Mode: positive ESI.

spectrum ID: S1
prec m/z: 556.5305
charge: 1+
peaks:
81.0706 <25> | 83.0864 <30> | 95.0863 <66> = C7H11+ | 97.1009 <46> = C7H13+ | 109.1010 <70> = C8H13+
123.1166 <41> = C9H15+ | 226.2545 <27> | 233.2256 <33> | 240.2690 <107> = C16H34N+ | 251.2371 <30>
252.2689 <440> = C17H34N+ | 253.2729 <80> | 268.2645 <145> = C17H34NO+ | 270.2799 <786> = C17H36NO+ | 271.2821 <161>
284.2959 <30> | 288.2906 <93> = C17H38NO2+ | 294.2819 <37> | 296.2608 <26> | 312.2895 <116>
502.4980 <46> = C34H64NO+ | 520.5096 <360> = C34H66NO2+ | 521.5103 <133> | 522.5131 <29> | 538.5191 <1000> = C34H68NO3+
539.5226 <415> | 540.5259 <71> | 556.5298 <76> = precursor
ID: C34H70NO4+; most likely C34H69NO4 as [M+H]+. No structure assigned. Class: Sphingolipids. It comes off at 541 s.

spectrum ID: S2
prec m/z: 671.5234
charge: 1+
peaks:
109.1020 <53> = C8H13+ | 123.1175 <73> = C9H15+ | 135.1197 <57> | 149.1352 <52> | 161.1324 <79> = C12H17+
163.1492 <60> = C12H19+ | 167.1451 <48> | 201.1635 <50> = C15H21+ | 215.1772 <132> | 245.1558 <122>
245.2247 <70> | 253.2517 <65> | 263.2375 <60> = C18H31O+ | 279.2317 <87> | 281.2480 <211> = C18H33O2+
299.2596 <234> = C18H35O3+ | 309.2591 <476> = C23H33+ | 310.2605 <72> | 337.2530 <261> = C24H33O+ | 338.2581 <61>
355.2634 <1000> = C24H35O2+ | 356.2668 <254> | 357.2781 <137> | 359.2964 <52> = C24H39O2+ | 373.2733 <56>
668.7797 <51> | 669.1044 <54> | 669.4403 <68>
ID: C42H71O6+; most likely C42H70O6 as [M+H]+. No structure assigned. Class: Steroids and steroid derivatives. It comes off at 503 s.

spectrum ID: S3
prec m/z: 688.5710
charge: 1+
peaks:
242.2489 <80> = C15H32NO+ | 252.2686 <36> | 256.2660 <39> | 264.2696 <29> | 266.2839 <82>
267.2868 <26> | 270.2791 <79> = C17H36NO+ | 271.2859 <25> | 284.2956 <239> = C18H38NO+ | 285.2973 <38>
288.2913 <32> | 302.3056 <83> = C18H40NO2+ | 357.2812 <28> | 414.2982 <30> | 490.4994 <68> = C33H64NO+
491.4937 <22> | 508.5095 <1000> = C33H66NO2+ | 509.5133 <355> | 510.5170 <58> | 526.5190 <328>
527.5237 <126> | 528.5228 <30> | 685.4370 <36> | 686.4352 <24> | 686.4638 <24>
ID: C39H78NO8+; most likely C39H77NO8 as [M+H]+. No structure assigned. Class: Sphingolipids. It comes off at 502 s.

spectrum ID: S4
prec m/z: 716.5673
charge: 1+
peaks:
121.1018 <53> = C9H13+ | 135.1173 <76> = C10H15+ | 149.1338 <48> = C11H17+ | 161.1320 <48> | 175.1461 <46>
201.1638 <83> = C15H21+ | 215.1809 <70> = C16H23+ | 252.2675 <255> | 264.2692 <1000> = C18H34N+ | 265.2711 <177>
282.2808 <115> = C18H36NO+ | 321.2569 <62> | 322.2610 <57> = C16H36NO5+ | 339.2689 <139> = C24H35O+ | 340.2723 <90>
357.2782 <62> | 414.3012 <517> | 415.3039 <338> | 416.3122 <71> | 506.4918 <82>
518.4954 <224> = C34H64NO2+ | 519.4962 <115> = C38H63+ | 520.5037 <59> | 534.5270 <113> = C35H68NO2+ | 536.5053 <166> = C34H66NO3+
537.5057 <52> | 698.5579 <60> = C40H76NO8+ | 699.5603 <45>
ID: C40H78NO9+; most likely C40H77NO9 as [M+H]+. No structure assigned. It comes off at 512 s.

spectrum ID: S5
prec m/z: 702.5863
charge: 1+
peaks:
109.1006 <34> | 242.2488 <35> | 252.2688 <123> = C17H34N+ | 256.2634 <48> = C16H34NO+ | 264.2693 <1000> = C18H34N+
265.2711 <214> | 266.2851 <94> = C18H36N+ | 280.2992 <48> | 282.2800 <146> = C18H36NO+ | 284.2953 <142> = C18H38NO+
298.3128 <77> | 302.3052 <63> = C18H40NO2+ | 309.2588 <36> | 337.2526 <31> | 355.2641 <35>
490.5044 <28> | 502.4962 <59> | 504.5153 <78> = C34H66NO+ | 505.5216 <25> | 520.5075 <142>
521.5145 <57> | 522.5244 <625> = C34H68NO2+ | 523.5286 <271> | 524.5269 <43> | 540.5340 <252>
541.5405 <84> | 682.5588 <92> | 683.5637 <45>
ID: C40H80NO8+; most likely C40H79NO8 as [M+H]+. No structure assigned. Class: Sphingolipids. It comes off at 523 s.
